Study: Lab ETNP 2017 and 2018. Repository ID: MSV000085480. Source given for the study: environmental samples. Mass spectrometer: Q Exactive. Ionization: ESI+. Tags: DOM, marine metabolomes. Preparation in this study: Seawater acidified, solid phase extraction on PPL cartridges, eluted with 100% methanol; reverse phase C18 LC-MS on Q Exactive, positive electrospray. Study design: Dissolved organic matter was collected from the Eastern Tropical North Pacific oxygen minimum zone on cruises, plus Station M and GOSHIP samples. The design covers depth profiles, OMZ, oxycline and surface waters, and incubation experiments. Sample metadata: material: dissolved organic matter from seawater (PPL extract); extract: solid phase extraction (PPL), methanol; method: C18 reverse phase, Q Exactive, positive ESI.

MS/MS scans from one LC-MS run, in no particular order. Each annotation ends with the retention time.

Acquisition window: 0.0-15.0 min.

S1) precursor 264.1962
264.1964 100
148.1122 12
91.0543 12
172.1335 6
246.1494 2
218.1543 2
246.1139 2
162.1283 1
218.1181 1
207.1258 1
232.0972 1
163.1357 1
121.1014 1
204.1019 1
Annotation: Composition C16H26NO2+; not identified further. Observed at 4.3 min.
Annotated peaks: 91.0543 C7H7+; 121.1014 C9H13+; 148.1122 C10H14N+; 162.1283 C11H16N+; 172.1335 C9H18NO2+; 218.1543 C14H20NO+; 264.1964 C16H26NO2+ (precursor)

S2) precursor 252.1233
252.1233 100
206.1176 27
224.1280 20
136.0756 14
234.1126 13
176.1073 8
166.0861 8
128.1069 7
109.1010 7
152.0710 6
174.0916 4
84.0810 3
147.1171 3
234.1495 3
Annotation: Composition C13H18NO4+; not identified further. Observed at 4.3 min.
Annotated peaks: 84.0810 C5H10N+; 109.1010 C8H13+; 128.1069 C7H14NO+; 136.0756 C8H10NO+; 147.1171 C11H15+; 152.0710 C8H10NO2+; 166.0861 C9H12NO2+; 174.0916 C11H12NO+; 176.1073 C11H14NO+; 206.1176 C12H16NO2+; 224.1280 C12H18NO3+; 234.1126 C13H16NO3+; 252.1233 C13H18NO4+ (precursor)

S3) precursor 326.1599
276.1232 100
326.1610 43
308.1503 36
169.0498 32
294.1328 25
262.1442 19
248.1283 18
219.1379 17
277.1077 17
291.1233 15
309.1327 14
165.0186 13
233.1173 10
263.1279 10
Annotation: Ion C16H24NO6+, likely [M+H]+ of C16H23NO6; structure open. Observed at 5.1 min.
Annotated peaks: 165.0186 C8H5O4+; 169.0498 C8H9O4+; 219.1379 C14H19O2+; 233.1173 C14H17O3+; 248.1283 C14H18NO3+; 262.1442 C15H20NO3+; 263.1279 C15H19O4+; 276.1232 C15H18NO4+; 277.1077 C15H17O5+; 291.1233 C16H19O5+; 308.1503 C16H22NO5+; 309.1327 C16H21O6+; 326.1610 C16H24NO6+ (precursor)

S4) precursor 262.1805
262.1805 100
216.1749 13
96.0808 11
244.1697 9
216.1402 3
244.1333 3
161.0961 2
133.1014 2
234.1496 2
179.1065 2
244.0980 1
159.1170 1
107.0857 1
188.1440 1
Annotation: Composition C16H24NO2+; not identified further. Observed at 4.4 min.
Annotated peaks: 96.0808 C6H10N+; 107.0857 C8H11+; 133.1014 C10H13+; 159.1170 C12H15+; 161.0961 C11H13O+; 179.1065 C11H15O2+; 188.1440 C13H18N+; 216.1749 C15H22N+; 234.1496 C14H20NO2+; 244.1697 C16H22NO+; 262.1805 C16H24NO2+ (precursor)

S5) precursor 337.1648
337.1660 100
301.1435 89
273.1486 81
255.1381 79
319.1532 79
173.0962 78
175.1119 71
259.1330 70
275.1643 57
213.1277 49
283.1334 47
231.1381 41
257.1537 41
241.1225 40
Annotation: Composition C18H25O6+; not identified further. Observed at 5.4 min.
Annotated peaks: 173.0962 C12H13O+; 175.1119 C12H15O+; 213.1277 C15H17O+; 231.1381 C15H19O2+; 241.1225 C16H17O2+; 255.1381 C17H19O2+; 257.1537 C17H21O2+; 259.1330 C16H19O3+; 273.1486 C17H21O3+; 275.1643 C17H23O3+; 283.1334 C18H19O3+; 301.1435 C18H21O4+; 319.1532 C18H23O5+; 337.1660 C18H25O6+ (precursor)

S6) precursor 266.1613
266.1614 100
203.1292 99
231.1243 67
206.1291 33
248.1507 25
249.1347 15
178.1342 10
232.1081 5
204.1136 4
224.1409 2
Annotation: Ion C12H20N5O2+, likely [M+H]+ of C12H19N5O2; structure open. Observed at 4.5 min.
Annotated peaks: 178.1342 C10H16N3+; 203.1292 C11H15N4+; 206.1291 C11H16N3O+; 231.1243 C12H15N4O+; 248.1507 C12H18N5O+; 249.1347 C12H17N4O2+; 266.1614 C12H20N5O2+ (precursor)

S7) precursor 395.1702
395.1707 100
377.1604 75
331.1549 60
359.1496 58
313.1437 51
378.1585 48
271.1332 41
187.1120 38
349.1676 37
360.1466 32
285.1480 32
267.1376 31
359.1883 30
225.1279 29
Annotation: Ion C20H27O8+, likely [M+H]+ of C20H26O8; structure open. Likely class: Prenol lipids. Observed at 5.3 min.
Annotated peaks: 187.1120 C13H15O+; 225.1279 C16H17O+; 267.1376 C18H19O2+; 271.1332 C17H19O3+; 285.1480 C18H21O3+; 313.1437 C19H21O4+; 331.1549 C19H23O5+; 359.1496 C20H23O6+; 377.1604 C20H25O7+; 395.1707 C20H27O8+ (precursor)

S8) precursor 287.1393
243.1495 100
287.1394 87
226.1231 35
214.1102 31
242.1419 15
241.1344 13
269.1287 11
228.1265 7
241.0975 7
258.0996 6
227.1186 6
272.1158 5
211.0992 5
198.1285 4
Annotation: Ion C16H19N2O3+, likely [M+H]+ of C16H18N2O3; structure open. Observed at 4.6 min.
Annotated peaks: 198.1285 C14H16N+; 214.1102 C13H14N2O+•; 226.1231 C15H16NO+; 227.1186 C14H15N2O+; 241.0975 C14H13N2O2+; 241.1344 C15H17N2O+; 242.1419 C15H18N2O+•; 243.1495 C15H19N2O+; 269.1287 C16H17N2O2+; 287.1394 C16H19N2O3+ (precursor)

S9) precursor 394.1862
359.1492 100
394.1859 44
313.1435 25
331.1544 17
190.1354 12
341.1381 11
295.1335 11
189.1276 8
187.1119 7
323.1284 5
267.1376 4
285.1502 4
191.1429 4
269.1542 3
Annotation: Ion C20H28NO7+, likely [M+NH4]+ of C20H24O7; structure open. Observed at 4.6 min.
Annotated peaks: 187.1119 C13H15O+; 189.1276 C13H17O+; 190.1354 C13H18O+•; 267.1376 C18H19O2+; 295.1335 C19H19O3+; 313.1435 C19H21O4+; 323.1284 C20H19O4+; 331.1544 C19H23O5+; 341.1381 C20H21O5+; 359.1492 C20H23O6+; 394.1859 C20H28NO7+ (precursor)

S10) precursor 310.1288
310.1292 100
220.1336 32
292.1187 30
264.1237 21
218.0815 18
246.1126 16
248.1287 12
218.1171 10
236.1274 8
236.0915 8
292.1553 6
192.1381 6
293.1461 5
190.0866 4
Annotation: Ion C15H20NO6+, likely [M+H]+ of C15H19NO6; structure open. Observed at 4.5 min.
Annotated peaks: 190.0866 C11H12NO2+; 192.1381 C12H18NO+; 218.0815 C12H12NO3+; 218.1171 C13H16NO2+; 220.1336 C13H18NO2+; 236.0915 C12H14NO4+; 236.1274 C13H18NO3+; 246.1126 C14H16NO3+; 248.1287 C14H18NO3+; 264.1237 C14H18NO4+; 292.1187 C15H18NO5+; 310.1292 C15H20NO6+ (precursor)

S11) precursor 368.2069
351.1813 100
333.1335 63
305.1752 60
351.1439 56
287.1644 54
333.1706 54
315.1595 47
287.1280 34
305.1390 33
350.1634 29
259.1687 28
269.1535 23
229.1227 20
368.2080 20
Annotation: Ion C19H30NO6+, likely [M+NH4]+ of C19H26O6; structure open. Observed at 5.1 min.
Annotated peaks: 259.1687 C17H23O2+; 269.1535 C18H21O2+; 287.1280 C17H19O4+; 287.1644 C18H23O3+; 305.1390 C17H21O5+; 305.1752 C18H25O4+; 315.1595 C19H23O4+; 333.1706 C19H25O5+; 351.1813 C19H27O6+; 368.2080 C19H30NO6+ (precursor)

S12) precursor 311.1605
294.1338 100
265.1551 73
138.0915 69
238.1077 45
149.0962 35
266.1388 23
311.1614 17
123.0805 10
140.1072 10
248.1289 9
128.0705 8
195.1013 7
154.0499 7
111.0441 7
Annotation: Composition C15H23N2O5+; not identified further. Observed at 4.3 min.
Annotated peaks: 111.0441 C6H7O2+; 123.0805 C8H11O+; 128.0705 C6H10NO2+; 138.0915 C8H12NO+; 140.1072 C8H14NO+; 149.0962 C10H13O+; 154.0499 C7H8NO3+; 195.1013 C11H15O3+; 238.1077 C12H16NO4+; 248.1289 C14H18NO3+; 265.1551 C14H21N2O3+; 266.1388 C14H20NO4+; 294.1338 C15H20NO5+; 311.1614 C15H23N2O5+ (precursor)

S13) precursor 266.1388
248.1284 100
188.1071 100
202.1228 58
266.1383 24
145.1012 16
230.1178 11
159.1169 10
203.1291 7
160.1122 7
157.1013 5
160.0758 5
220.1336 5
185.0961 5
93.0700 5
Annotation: Composition C14H20NO4+; not identified further. Observed at 5.0 min.
Annotated peaks: 93.0700 C7H9+; 145.1012 C11H13+; 157.1013 C12H13+; 159.1169 C12H15+; 160.0758 C10H10NO+; 160.1122 C11H14N+; 185.0961 C13H13O+; 188.1071 C12H14NO+; 202.1228 C13H16NO+; 220.1336 C13H18NO2+; 230.1178 C14H16NO2+; 248.1284 C14H18NO3+; 266.1383 C14H20NO4+ (precursor)

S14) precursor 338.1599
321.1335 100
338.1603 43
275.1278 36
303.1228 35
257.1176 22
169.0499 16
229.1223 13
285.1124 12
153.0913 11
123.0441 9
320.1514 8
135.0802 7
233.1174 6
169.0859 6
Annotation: Composition C17H24NO6+; not identified further. Observed at 4.7 min.
Annotated peaks: 123.0441 C7H7O2+; 135.0802 C9H11O+; 153.0913 C9H13O2+; 169.0499 C8H9O4+; 169.0859 C9H13O3+; 229.1223 C15H17O2+; 233.1174 C14H17O3+; 257.1176 C16H17O3+; 275.1278 C16H19O4+; 285.1124 C17H17O4+; 303.1228 C17H19O5+; 321.1335 C17H21O6+; 338.1603 C17H24NO6+ (precursor)

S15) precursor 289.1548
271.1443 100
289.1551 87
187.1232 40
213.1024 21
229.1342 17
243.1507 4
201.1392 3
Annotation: Composition C16H21N2O3+; not identified further. Observed at 4.3 min.
Annotated peaks: 187.1232 C12H15N2+; 213.1024 C13H13N2O+; 229.1342 C14H17N2O+; 271.1443 C16H19N2O2+; 289.1551 C16H21N2O3+ (precursor)

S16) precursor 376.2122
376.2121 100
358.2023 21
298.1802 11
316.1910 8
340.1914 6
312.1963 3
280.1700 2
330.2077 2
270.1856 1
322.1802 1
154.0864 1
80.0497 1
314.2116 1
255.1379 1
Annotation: Ion C21H30NO5+, likely [M+H]+ of C21H29NO5; structure open. Observed at 5.0 min.
Annotated peaks: 80.0497 C5H6N+; 154.0864 C8H12NO2+; 270.1856 C18H24NO+; 280.1700 C19H22NO+; 298.1802 C19H24NO2+; 312.1963 C20H26NO2+; 314.2116 C20H28NO2+; 316.1910 C19H26NO3+; 322.1802 C21H24NO2+; 330.2077 C20H28NO3+; 340.1914 C21H26NO3+; 358.2023 C21H28NO4+; 376.2121 C21H30NO5+ (precursor)

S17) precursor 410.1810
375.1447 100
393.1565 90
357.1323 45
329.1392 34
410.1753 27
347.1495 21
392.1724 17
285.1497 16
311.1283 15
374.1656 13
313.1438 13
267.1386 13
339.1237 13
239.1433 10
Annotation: Ion C20H28NO8+, likely [M+NH4]+ of C20H24O8; structure open. Observed at 4.6 min.
Annotated peaks: 239.1433 C17H19O+; 267.1386 C18H19O2+; 285.1497 C18H21O3+; 311.1283 C19H19O4+; 313.1438 C19H21O4+; 329.1392 C19H21O5+; 339.1237 C20H19O5+; 347.1495 C19H23O6+; 357.1323 C20H21O6+; 375.1447 C20H23O7+

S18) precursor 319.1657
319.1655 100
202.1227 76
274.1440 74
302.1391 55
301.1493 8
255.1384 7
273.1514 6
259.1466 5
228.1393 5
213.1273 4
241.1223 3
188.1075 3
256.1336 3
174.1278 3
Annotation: Ion formula probably C17H23N2O4+. Observed at 5.0 min.
Annotated peaks: 174.1278 C12H16N+; 188.1075 C12H14NO+; 202.1227 C13H16NO+; 213.1273 C15H17O+; 228.1393 C15H18NO+; 241.1223 C16H17O2+; 256.1336 C16H18NO2+; 274.1440 C16H20NO3+; 302.1391 C17H20NO4+; 319.1655 C17H23N2O4+ (precursor)

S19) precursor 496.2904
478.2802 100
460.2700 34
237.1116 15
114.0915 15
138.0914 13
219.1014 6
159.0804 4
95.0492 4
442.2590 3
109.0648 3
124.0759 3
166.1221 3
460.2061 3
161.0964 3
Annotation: Composition C26H42NO8+; not identified further. Observed at 4.5 min.
Annotated peaks: 114.0915 C6H12NO+; 138.0914 C8H12NO+; 159.0804 C11H11O+; 219.1014 C13H15O3+; 237.1116 C13H17O4+; 460.2700 C26H38NO6+; 478.2802 C26H40NO7+

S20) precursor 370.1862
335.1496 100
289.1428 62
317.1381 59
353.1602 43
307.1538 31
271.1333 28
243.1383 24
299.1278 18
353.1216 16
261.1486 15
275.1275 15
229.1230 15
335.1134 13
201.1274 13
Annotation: Ion C18H28NO7+, likely [M+NH4]+ of C18H24O7; structure open. Observed at 5.0 min.
Annotated peaks: 201.1274 C14H17O+; 229.1230 C15H17O2+; 243.1383 C16H19O2+; 261.1486 C16H21O3+; 271.1333 C17H19O3+; 275.1275 C16H19O4+; 289.1428 C17H21O4+; 299.1278 C18H19O4+; 307.1538 C17H23O5+; 317.1381 C18H21O5+; 335.1496 C18H23O6+; 353.1602 C18H25O7+

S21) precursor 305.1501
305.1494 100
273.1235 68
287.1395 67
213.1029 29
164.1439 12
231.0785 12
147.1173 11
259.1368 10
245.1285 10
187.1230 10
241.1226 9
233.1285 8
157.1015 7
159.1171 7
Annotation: Ion formula probably C16H21N2O4+. Observed at 4.5 min.
Annotated peaks: 147.1173 C11H15+; 157.1015 C12H13+; 159.1171 C12H15+; 164.1439 C11H18N+; 187.1230 C12H15N2+; 213.1029 C13H13N2O+; 233.1285 C13H17N2O2+; 245.1285 C14H17N2O2+; 273.1235 C15H17N2O3+; 287.1395 C16H19N2O3+; 305.1494 C16H21N2O4+ (precursor)

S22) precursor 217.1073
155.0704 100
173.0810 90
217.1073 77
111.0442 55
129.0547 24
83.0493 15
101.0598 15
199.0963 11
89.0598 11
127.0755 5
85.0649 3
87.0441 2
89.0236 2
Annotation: Composition C10H17O5+; not identified further. Observed at 4.7 min.
Annotated peaks: 83.0493 C5H7O+; 89.0598 C4H9O2+; 101.0598 C5H9O2+; 111.0442 C6H7O2+; 127.0755 C7H11O2+; 129.0547 C6H9O3+; 155.0704 C8H11O3+; 173.0810 C8H13O4+; 199.0963 C10H15O4+; 217.1073 C10H17O5+ (precursor)

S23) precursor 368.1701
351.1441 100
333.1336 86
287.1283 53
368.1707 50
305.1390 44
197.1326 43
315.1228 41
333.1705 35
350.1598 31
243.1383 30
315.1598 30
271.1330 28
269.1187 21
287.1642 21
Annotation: Composition C18H26NO7+; not identified further. Observed at 5.3 min.
Annotated peaks: 197.1326 C15H17+; 243.1383 C16H19O2+; 271.1330 C17H19O3+; 287.1283 C17H19O4+; 305.1390 C17H21O5+; 315.1228 C18H19O5+; 333.1336 C18H21O6+; 350.1598 C18H24NO6+; 351.1441 C18H23O7+; 368.1707 C18H26NO7+ (precursor)

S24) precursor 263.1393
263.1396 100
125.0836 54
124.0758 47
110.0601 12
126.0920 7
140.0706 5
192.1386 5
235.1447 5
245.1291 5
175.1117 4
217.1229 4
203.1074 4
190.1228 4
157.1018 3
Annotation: Composition C14H19N2O3+; not identified further. Observed at 4.7 min.
Annotated peaks: 110.0601 C6H8NO+; 124.0758 C7H10NO+; 126.0920 C7H12NO+; 140.0706 C7H10NO2+; 157.1018 C12H13+; 175.1117 C12H15O+; 190.1228 C12H16NO+; 192.1386 C12H18NO+; 203.1074 C13H15O2+; 235.1447 C13H19N2O2+; 245.1291 C14H17N2O2+; 263.1396 C14H19N2O3+ (precursor)

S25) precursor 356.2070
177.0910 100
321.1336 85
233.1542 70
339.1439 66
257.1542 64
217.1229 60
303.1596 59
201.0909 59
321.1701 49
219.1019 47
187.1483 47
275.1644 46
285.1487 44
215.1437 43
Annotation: Ion C18H30NO6+, likely [M+NH4]+ of C18H26O6; structure open. Observed at 4.9 min.
Annotated peaks: 177.0910 C11H13O2+; 187.1483 C14H19+; 215.1437 C15H19O+; 233.1542 C15H21O2+; 257.1542 C17H21O2+; 275.1644 C17H23O3+; 285.1487 C18H21O3+; 303.1596 C18H23O4+; 321.1701 C18H25O5+

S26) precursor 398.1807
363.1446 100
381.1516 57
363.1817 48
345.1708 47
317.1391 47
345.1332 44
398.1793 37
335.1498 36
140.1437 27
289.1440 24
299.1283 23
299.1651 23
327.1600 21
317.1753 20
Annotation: Composition C19H28NO8+; not identified further. Observed at 5.2 min.
Annotated peaks: 289.1440 C17H21O4+; 299.1283 C18H19O4+; 317.1391 C18H21O5+; 335.1498 C18H23O6+; 345.1332 C19H21O6+; 363.1446 C19H23O7+; 398.1793 C19H28NO8+ (precursor)

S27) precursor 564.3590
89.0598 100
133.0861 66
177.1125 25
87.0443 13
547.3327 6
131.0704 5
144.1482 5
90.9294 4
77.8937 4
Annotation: Tentative: dodecaethylene glycol (C24H50O13, [M+NH4]+), OCCOCCOCCOCCOCCOCCOCCOCCOCCOCCOCCOCCO, or a close isomer. Observed at 4.5 min.
Annotated peaks: 87.0443 C4H7O2+; 89.0598 C4H9O2+; 131.0704 C6H11O3+; 133.0861 C6H13O3+; 177.1125 C8H17O4+; 547.3327 C24H51O13+
